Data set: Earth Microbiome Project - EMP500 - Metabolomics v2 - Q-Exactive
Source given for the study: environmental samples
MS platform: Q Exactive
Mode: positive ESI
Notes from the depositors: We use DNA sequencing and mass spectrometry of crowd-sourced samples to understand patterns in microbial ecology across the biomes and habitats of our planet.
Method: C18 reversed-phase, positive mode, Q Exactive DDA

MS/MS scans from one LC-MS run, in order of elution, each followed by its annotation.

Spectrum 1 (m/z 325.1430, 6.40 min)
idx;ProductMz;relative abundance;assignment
1;279.1010;5;C18H15O3+ (C2H6O lost)
2;251.1061;36;C17H15O2+ (C3H6O2 lost)
3;251.0697;46;C16H11O3+ (C4H10O lost)
4;233.0592;82;
5;223.0749;100;C15H11O2+ (C5H10O2 lost)
6;205.0640;31;C15H9O+ (C5H12O3 lost)
7;195.0800;47;C14H11O+ (C6H10O3 lost)
8;194.0721;6;
9;179.0850;28;C14H11+ (C6H10O4 lost)
10;178.0774;7;
11;177.0694;4;C14H9+ (C6H12O4 lost)
12;167.0851;45;C13H11+ (C7H10O4 lost)
13;129.0700;8;C10H9+ (C10H12O4 lost)
14;105.0334;4;C7H5O+
What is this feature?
Composition C20H21O4+; not identified further. Confidence 0.99.

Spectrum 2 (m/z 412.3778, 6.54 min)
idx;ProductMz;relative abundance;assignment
1;412.3779;100;C25H50NO3+ (precursor)
2;371.1626;13;
3;347.8279;4;
4;312.2891;79;C19H38NO2+ (C6H12O lost)
5;293.3504;4;
6;272.2578;15;C16H34NO2+ (C9H16O lost)
7;255.2314;59;C16H31O2+ (C9H19NO lost)
8;123.1166;7;C9H15+
9;102.0912;19;C5H12NO+
10;85.0647;8;C5H9O+
11;84.0806;4;C5H10N+
12;75.9596;3;
13;62.0603;15;C2H8NO+
14;57.0701;4;C4H9+
Identity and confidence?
Ion C25H50NO3+, likely [M+H]+ of C25H49NO3; structure open. Class: Fatty Acyls. Confidence 0.88.
Possible structures for C25H49NO3 [M+H]+ (probability): 0.18 CCCCCCCCCCCCCC(=O)OCCN1C(C)(C)CC(O)CC1(C)C (in silico); 0.82 not listed

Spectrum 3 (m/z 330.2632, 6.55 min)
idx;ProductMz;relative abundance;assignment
1;312.2528;12;C18H34NO3+ (H2O lost)
2;219.2108;8;C16H27+ (C2H9NO4 lost)
3;149.1324;6;C11H17+ (C7H19NO4 lost)
4;137.1321;4;C10H17+ (C8H19NO4 lost)
5;135.1165;9;C10H15+ (C8H21NO4 lost)
6;121.1009;10;C9H13+
7;107.0854;4;C8H11+
8;97.1012;10;C7H13+
9;95.0855;6;C7H11+
10;83.0856;9;C6H11+
11;81.0698;7;C6H9+
12;76.0394;100;C2H6NO2+
13;71.0856;6;C5H11+
14;69.0702;10;C5H9+
15;67.0546;5;C5H7+
16;57.0702;6;C4H9+
17;55.0547;6;C4H7+
Best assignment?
Putatively 3-hydroxyhexadecanoyl glycine (C18H35NO4, [M+H]+): CCCCCCCCCCCCCC(O)CC(=O)NCC(=O)O The spectrum does not place double bonds or branches.

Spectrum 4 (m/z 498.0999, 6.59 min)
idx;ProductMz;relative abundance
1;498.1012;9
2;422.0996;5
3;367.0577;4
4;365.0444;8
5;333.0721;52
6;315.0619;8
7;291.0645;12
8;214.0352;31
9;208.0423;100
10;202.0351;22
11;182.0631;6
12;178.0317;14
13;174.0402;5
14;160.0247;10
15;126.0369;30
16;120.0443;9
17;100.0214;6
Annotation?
No confident match or formula.

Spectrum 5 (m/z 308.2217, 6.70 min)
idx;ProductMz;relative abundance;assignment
1;308.2230;5;C18H30NO3+ (precursor)
2;248.2015;5;C16H26NO+ (C2H4O2 lost)
3;179.1427;57;C12H19O+ (C6H11NO2 lost)
4;177.1270;25;C12H17O+ (C6H13NO2 lost)
5;161.1320;5;C12H17+ (C6H13NO3 lost)
6;130.0863;19;C6H12NO2+ (C12H18O lost)
7;107.0854;7;C8H11+
8;107.0490;100;C7H7O+
9;97.1010;14;C7H13+
10;95.0854;6;C7H11+
11;95.0489;18;C6H7O+
12;93.0698;6;C7H9+
13;83.0854;19;C6H11+
14;83.0491;4;C5H7O+
15;81.0335;25;C5H5O+
16;79.0543;10;C6H7+
17;73.0650;5;C4H9O+
18;55.0547;28;C4H7+
Identity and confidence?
Composition C18H30NO3+; not identified further. Confidence 0.99.
